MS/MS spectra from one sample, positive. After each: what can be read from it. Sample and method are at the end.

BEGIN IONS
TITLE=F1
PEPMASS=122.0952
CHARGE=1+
90.9454 35
98.9924 73
99.0462 94
99.9469 54
105.0697 999 C8H9+ (NH3 lost)
106.0778 35
113.9623 54
119.0188 80
122.0942 234
END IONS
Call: Ion formula C8H12N+; adduct and structure open. Likely class: Benzene and substituted derivatives. (p = 1.00). It comes off at 41 s.

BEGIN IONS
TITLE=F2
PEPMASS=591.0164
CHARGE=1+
110.0692 42 C3H9N3Na+
156.0101 29
263.1562 51
287.0128 42
307.0006 999
307.9763 26
308.0056 175
308.9996 390
325.0154 102
326.9998 26
359.0154 28
376.9942 53
396.9242 33
567.0872 51
END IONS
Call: Ion formula C20H18Cl2N8NaO4S2+; adduct and structure open. (p = 0.97). It comes off at 152 s.

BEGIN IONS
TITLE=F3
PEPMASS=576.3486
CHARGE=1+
110.0694 654 C5H8N3+
138.0646 137
178.1312 421
183.1518 312
211.1457 558
223.1550 425
229.1523 140
251.1528 567 C17H19N2+
326.2100 736
327.2080 146
449.3023 131
461.2859 197
462.2943 113
576.3472 999 C28H46N7O6+ (precursor)
END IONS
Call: Likely formula C28H45N7O6 ([M+H]+, ion C28H46N7O6+). Likely class: Polypeptides. (p = 0.94). It comes off at 149 s.
Chance of each structure for C28H45N7O6 [M+H]+: CC(C)CC(NC(=O)C1CCCN1C(=O)C(CC(C)C)NC(=O)C(N)Cc1cnc[nH]1)C(=O)N1CCCC1C(=O)O 0.13; CCC(C)C(NC(=O)C1CCCN1C(=O)C(NC(=O)C(N)Cc1cnc[nH]1)C(C)CC)C(=O)N1CCCC1C(=O)O (in silico) 0.04; CCC(C)C(NC(=O)C(N)Cc1cnc[nH]1)C(=O)N1CCCC1C(=O)NC(CC(C)C)C(=O)N1CCCC1C(=O)O (in silico) 0.03; other 0.80

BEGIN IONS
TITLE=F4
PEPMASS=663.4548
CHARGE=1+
251.0431 194
307.1111 100
327.0780 514
383.1421 649 C22H24O4P+
384.1410 174
439.2001 612 C26H32O4P+
440.2046 483
495.2653 999 C30H40O4P+
496.2708 188
551.3260 537 C34H48O4P+
552.3301 119
607.3917 922 C38H56O4P+ (C4H8 lost)
608.3986 423
663.4584 736 C42H64O4P+ (precursor)
END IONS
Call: Level 3: C42H63O4P | [M+H]+ | Tris(2,4-di-tert-butylphenyl)phosphate or isomer | c1(OP(=O)(Oc2ccc(C(C)(C)C)cc2C(C)(C)C)Oc2ccc(C(C)(C)C)cc2C(C)(C)C)ccc(C(C)(C)C)cc1C(C)(C)C. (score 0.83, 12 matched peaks). It comes off at 573 s.

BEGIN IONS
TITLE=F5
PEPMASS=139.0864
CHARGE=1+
81.0453 70 C4H5N2+ (C3H6O lost)
96.0445 58 C5H6NO+ (C2H5N lost)
116.9513 52
121.0755 347 C7H9N2+ (H2O lost)
139.0860 999 C7H11N2O+ (precursor)
END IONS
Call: Likely formula C7H10N2O ([M+H]+, ion C7H11N2O+). (p = 0.92). It comes off at 572 s.
Chance of each structure for C7H10N2O [M+H]+: (5-cyclopropyl-1H-imidazol-2-yl)methanol, OCc1ncc(C2CC2)[nH]1 0.15; 5-methyl-6,7-dihydro-5H-pyrrolo[1,2-a]imidazol-7-ol, CC1CC(O)c2nccn21 0.05; 1-pyrimidin-2-ylpropan-1-ol, CCC(O)c1ncccn1 0.03; other 0.77

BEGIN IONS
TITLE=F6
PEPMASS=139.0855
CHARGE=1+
95.0597 60 C5H7N2+ (C2H4O lost)
107.0524 67
109.0773 242 C6H9N2+ (CH2O lost)
111.0929 48 C6H11N2+ (CO lost)
116.9655 41
121.0769 117 C7H9N2+ (H2O lost)
122.0826 115
124.0967 35
139.0850 999 C7H11N2O+ (precursor)
END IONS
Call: Ion formula C7H11N2O+; adduct and structure open. (p = 0.99). It comes off at 263 s.

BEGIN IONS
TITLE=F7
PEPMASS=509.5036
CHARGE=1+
128.0666 63
253.2642 249 C16H33N2+
254.2464 917 C16H32NO+
254.8787 80
255.2582 191
271.2754 787 C16H35N2O+
272.2728 77
273.2781 101
281.2941 521 C18H37N2+
282.2794 999 C18H36NO+
283.2816 171
299.3023 442 C18H39N2O+
491.5585 75
509.5080 625 C32H65N2O2+ (precursor)
END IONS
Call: Likely formula C32H64N2O2 ([M+H]+, ion C32H65N2O2+). Likely class: Fatty Acyls. (p = 0.90). It comes off at 559 s.
Chance of each structure for C32H64N2O2 [M+H]+: N-[2-(tetradecanoylamino)ethyl]hexadecanamide, CCCCCCCCCCCCCCCC(=O)NCCNC(=O)CCCCCCCCCCCCC 0.50; other 0.50

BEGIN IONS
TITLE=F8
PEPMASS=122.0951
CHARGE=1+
79.0515 46
105.0679 999 C8H9+ (NH3 lost)
106.0744 134
107.0583 41
115.9384 77
122.0970 231 C8H12N+ (precursor)
END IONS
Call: Ion formula C8H12N+; adduct and structure open. (p = 1.00). It comes off at 107 s.

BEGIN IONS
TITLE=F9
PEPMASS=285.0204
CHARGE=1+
92.0485 84 C6H6N+
108.0439 205 C6H6NO+
109.0470 15
110.0595 12 C6H8NO+
130.0153 47 C4H5ClN3+
131.0197 11
132.0135 13
156.0109 999 C6H6NO2S+
157.0141 67
157.9999 19
191.9608 10
241.1244 15
251.1520 12
285.0212 220 C10H10ClN4O2S+ (precursor)
END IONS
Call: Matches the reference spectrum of Sulfachloropyridazine. Formula C10H9ClN4O2S, ion [M+H]+, structure Nc1ccc(S(=O)(=O)Nc2ccc(Cl)nn2)cc1. The spectrum does not separate it from Sulfaclozine (Nc1ccc(S(=O)(=O)Nc2cncc(Cl)n2)cc1). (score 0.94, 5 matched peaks). It comes off at 149 s.

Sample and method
MS platform: maXis 4G
Run type: blank
Project: AMG Bloom Attack
Repository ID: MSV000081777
